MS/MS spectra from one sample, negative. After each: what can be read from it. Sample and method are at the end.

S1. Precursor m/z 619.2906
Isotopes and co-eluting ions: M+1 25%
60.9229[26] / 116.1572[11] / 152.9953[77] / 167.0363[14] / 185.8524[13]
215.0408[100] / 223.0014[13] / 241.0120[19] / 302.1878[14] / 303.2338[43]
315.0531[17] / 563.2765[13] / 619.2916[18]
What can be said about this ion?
[M-H]- of LPI 20:4, C29H49O12P (rule-based lipid annotation). RT = 2.1 min.
Peak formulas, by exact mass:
- 619.2916: C29H48O12P- (precursor)
- 315.0531: C16H11O7-
- 303.2338: C20H31O2-
- 241.0120: C6H10O8P-
- 223.0014: C6H8O7P-
- 215.0408: C5H11O9-
- 167.0363: C8H7O4-

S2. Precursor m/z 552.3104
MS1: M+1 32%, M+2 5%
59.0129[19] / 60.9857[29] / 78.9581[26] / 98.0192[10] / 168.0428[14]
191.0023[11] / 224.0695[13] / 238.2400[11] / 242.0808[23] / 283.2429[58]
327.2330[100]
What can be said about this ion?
Likely formula C29H48NO7P ([M-H]-, ion C29H47NO7P-). Likely class: Glycerophospholipids. Confidence 0.94. RT = 2.3 min.
Peak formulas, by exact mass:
- 242.0808: C7H17NO6P-
- 224.0695: C7H15NO5P-
- 168.0428: C4H11NO4P-
Ranked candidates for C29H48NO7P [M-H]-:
- CCC=CCC=CCC=CCC=CCC=CCC=CCCC(=O)OCC(O)COP(=O)(O)OCCN(C)C (in silico): 0.13
- something else: 0.87

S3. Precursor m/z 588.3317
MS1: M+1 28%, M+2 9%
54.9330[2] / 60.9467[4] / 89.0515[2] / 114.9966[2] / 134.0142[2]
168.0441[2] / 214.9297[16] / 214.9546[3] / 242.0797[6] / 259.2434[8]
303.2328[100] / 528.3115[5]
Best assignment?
[M+HCOO]- of LPC 20:4, C28H50NO7P (rule-based lipid annotation). RT = 2.4 min.
Peak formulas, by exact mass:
- 528.3115: C27H47NO7P- (loss of C2H4O2)
- 303.2328: C20H31O2-
- 259.2434: C19H31-

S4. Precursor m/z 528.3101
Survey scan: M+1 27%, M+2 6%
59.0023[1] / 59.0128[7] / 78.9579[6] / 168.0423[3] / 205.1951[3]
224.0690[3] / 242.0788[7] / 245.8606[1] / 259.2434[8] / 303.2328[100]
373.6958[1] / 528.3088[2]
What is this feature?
Likely formula C27H48NO7P ([M-H]-, ion C27H47NO7P-). Confidence 0.99. RT = 2.4 min.
Peak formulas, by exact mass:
- 528.3088: C27H47NO7P- (precursor)
- 303.2328: C20H31O2-
- 259.2434: C19H31-

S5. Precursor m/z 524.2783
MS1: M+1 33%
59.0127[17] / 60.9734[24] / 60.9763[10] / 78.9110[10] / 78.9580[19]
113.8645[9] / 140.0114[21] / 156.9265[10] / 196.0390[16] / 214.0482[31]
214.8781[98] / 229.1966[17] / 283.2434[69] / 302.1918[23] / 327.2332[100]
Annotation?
LPE 22:6, C27H44NO7P, [M-H]-; lysophosphatidylethanolamine by its class-specific fragments. Double-bond position and branching are not determined. RT = 2.4 min.
Peak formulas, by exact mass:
- 327.2332: C22H31O2- (loss of C5H12NO5P)
- 283.2434: C21H31-
- 229.1966: C17H25-
- 196.0390: C5H11NO5P-
- 140.0114: C2H7NO4P-

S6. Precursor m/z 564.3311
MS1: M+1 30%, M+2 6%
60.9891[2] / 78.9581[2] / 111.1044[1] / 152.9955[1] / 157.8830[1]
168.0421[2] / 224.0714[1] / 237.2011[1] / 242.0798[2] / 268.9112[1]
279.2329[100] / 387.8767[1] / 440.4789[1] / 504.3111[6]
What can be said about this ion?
lysophosphatidylcholine; LPC 18:2; C26H50NO7P; [M+HCOO]-. RT = 2.5 min.
Peak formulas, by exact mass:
- 504.3111: C25H47NO7P- (loss of C2H4O2)
- 279.2329: C18H31O2-

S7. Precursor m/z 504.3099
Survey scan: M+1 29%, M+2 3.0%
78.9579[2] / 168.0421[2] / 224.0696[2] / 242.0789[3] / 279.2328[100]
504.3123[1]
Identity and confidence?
Likely formula C25H48NO7P ([M-H]-, ion C25H47NO7P-). Confidence 0.99. RT = 2.5 min.
Peak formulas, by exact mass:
- 504.3123: C25H47NO7P- (precursor)
- 279.2328: C18H31O2-
Ranked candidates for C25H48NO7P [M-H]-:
- CCCCCC=CCC=CCCCCCCCC(=O)OCC(O)COP(=O)(O)OCCN(C)C (in silico): 0.13
- CCCCCC=CCC=CCCCCCCCC(=O)OC(CO)COP(=O)(O)OCCN(C)C: 0.13
- something else: 0.74

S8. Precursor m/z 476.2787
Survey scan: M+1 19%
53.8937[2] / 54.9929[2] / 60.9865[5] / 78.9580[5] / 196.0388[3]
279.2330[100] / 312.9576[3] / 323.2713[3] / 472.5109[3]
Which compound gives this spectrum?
LPE 18:2, C23H44NO7P, [M-H]-; lysophosphatidylethanolamine by its class-specific fragments. RT = 2.7 min.
Peak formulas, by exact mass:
- 279.2330: C18H31O2- (loss of C5H12NO5P)

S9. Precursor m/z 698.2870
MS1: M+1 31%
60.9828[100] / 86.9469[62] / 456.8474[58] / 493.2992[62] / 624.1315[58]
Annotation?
No confident match or formula. RT = 3.5 min

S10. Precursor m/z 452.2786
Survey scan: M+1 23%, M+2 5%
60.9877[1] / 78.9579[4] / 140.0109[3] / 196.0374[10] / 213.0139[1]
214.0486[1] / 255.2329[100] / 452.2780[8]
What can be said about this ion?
lysophosphatidylethanolamine; LPE 16:0; C21H44NO7P; [M-H]-. The spectrum gives chain length, not branching or attachment site. RT = 3.5 min.
Peak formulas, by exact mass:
- 452.2780: C21H43NO7P- (precursor)
- 255.2329: C16H31O2- (loss of C5H12NO5P)

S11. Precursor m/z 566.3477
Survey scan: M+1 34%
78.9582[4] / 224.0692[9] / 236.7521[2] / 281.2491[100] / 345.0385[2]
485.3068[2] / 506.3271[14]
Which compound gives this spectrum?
lysophosphatidylcholine; LPC 18:1; C26H52NO7P; [M+HCOO]-. RT = 3.6 min.
Peak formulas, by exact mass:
- 506.3271: C25H49NO7P- (loss of C2H4O2)
- 281.2491: C18H33O2-
- 224.0692: C7H15NO5P-

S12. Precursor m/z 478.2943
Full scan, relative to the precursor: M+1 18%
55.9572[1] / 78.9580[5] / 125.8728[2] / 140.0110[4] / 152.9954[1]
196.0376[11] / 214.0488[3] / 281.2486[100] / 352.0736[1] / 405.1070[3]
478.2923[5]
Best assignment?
Lipid: LPE 18:1 (C23H46NO7P, [M-H]-). Double-bond position and branching are not determined. RT = 3.7 min.
Peak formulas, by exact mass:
- 478.2923: C23H45NO7P- (precursor)
- 281.2486: C18H33O2- (loss of C5H12NO5P)

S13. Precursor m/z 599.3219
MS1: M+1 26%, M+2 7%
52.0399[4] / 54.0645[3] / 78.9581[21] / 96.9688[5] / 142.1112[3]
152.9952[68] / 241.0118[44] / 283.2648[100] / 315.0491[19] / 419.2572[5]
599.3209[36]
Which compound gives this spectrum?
LPI 18:0, C27H53O12P, [M-H]-; lysophosphatidylinositol by its class-specific fragments. RT = 3.9 min.
Peak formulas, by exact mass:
- 599.3209: C27H52O12P- (precursor)
- 419.2572: C21H40O6P- (loss of C6H12O6)
- 315.0491: C9H16O10P-
- 283.2648: C18H35O2-
- 241.0118: C6H10O8P-

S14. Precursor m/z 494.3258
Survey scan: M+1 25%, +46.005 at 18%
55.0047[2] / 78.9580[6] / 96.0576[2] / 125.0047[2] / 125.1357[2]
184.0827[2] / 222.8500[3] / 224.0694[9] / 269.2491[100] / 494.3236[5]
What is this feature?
Likely formula C24H50NO7P ([M-H]-, ion C24H49NO7P-). Likely class: Glycerophospholipids. Confidence 0.90. RT = 4.1 min.
Peak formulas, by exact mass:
- 494.3236: C24H49NO7P- (precursor)
- 269.2491: C17H33O2-
- 224.0694: C7H15NO5P-

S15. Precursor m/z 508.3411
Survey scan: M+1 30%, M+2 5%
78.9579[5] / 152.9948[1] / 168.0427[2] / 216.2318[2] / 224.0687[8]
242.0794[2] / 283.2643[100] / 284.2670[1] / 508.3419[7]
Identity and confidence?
Likely formula C25H52NO7P ([M-H]-, ion C25H51NO7P-). Confidence 0.99. RT = 4.6 min.
Peak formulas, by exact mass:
- 508.3419: C25H51NO7P- (precursor)
- 283.2643: C18H35O2-
Ranked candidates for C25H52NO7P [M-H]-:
- CCCCCCCCCCCCCCCCCC(=O)OCC(O)COP(=O)(O)OCCN(C)C: 0.47
- something else: 0.53

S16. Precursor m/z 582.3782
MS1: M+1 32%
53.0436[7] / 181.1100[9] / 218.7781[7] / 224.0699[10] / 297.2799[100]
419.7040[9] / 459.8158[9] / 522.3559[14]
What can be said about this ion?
Level 3: LPC 19:0 | C27H56NO7P | [M+HCOO]-. RT = 5.5 min.
Peak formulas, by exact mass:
- 297.2799: C19H37O2-
- 224.0699: C7H15NO5P-

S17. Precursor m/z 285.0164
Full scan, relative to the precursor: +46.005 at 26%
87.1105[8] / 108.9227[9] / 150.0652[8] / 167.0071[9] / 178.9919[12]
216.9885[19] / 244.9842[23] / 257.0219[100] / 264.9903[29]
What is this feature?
Not annotated. RT = 5.5 min

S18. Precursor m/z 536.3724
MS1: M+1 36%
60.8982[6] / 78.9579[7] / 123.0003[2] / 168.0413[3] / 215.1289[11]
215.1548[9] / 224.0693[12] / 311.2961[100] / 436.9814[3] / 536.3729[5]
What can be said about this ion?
Likely formula C27H56NO7P ([M-H]-, ion C27H55NO7P-). Confidence 0.94. RT = 6.0 min.
Peak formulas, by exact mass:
- 536.3729: C27H55NO7P- (precursor)
- 311.2961: C20H39O2-
- 224.0693: C7H15NO5P-
- 215.1289: C11H19O4-
Ranked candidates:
- CCCCCCCCCCCCCCCCCCCC(=O)OCC(O)COP(=O)(O)OCCN(C)C as [M-H]-: 0.46
- CCCCCCCCCCCCCCCCCCOC(=O)CC(O)COP(=O)(O)OCC[N+](C)(C)C as [M-H]-: 0.04
- something else: 0.50

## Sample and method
Organism or sample type: Mus musculus
MS platform: Thermo Q Exactive HF-X Orbitrap
Preparation in this study: Flash-frozen liver crushed, extracted with water/methanol/MTBE with EquiSplash internal standard, reconstituted in IPA; RP C18 BEH LC, positive/negative switching, top 5 DDA on Q Exactive.
Strain: C57BL/6J
Genotype: wild type
Extract: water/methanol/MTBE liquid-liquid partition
Material: liver
Method: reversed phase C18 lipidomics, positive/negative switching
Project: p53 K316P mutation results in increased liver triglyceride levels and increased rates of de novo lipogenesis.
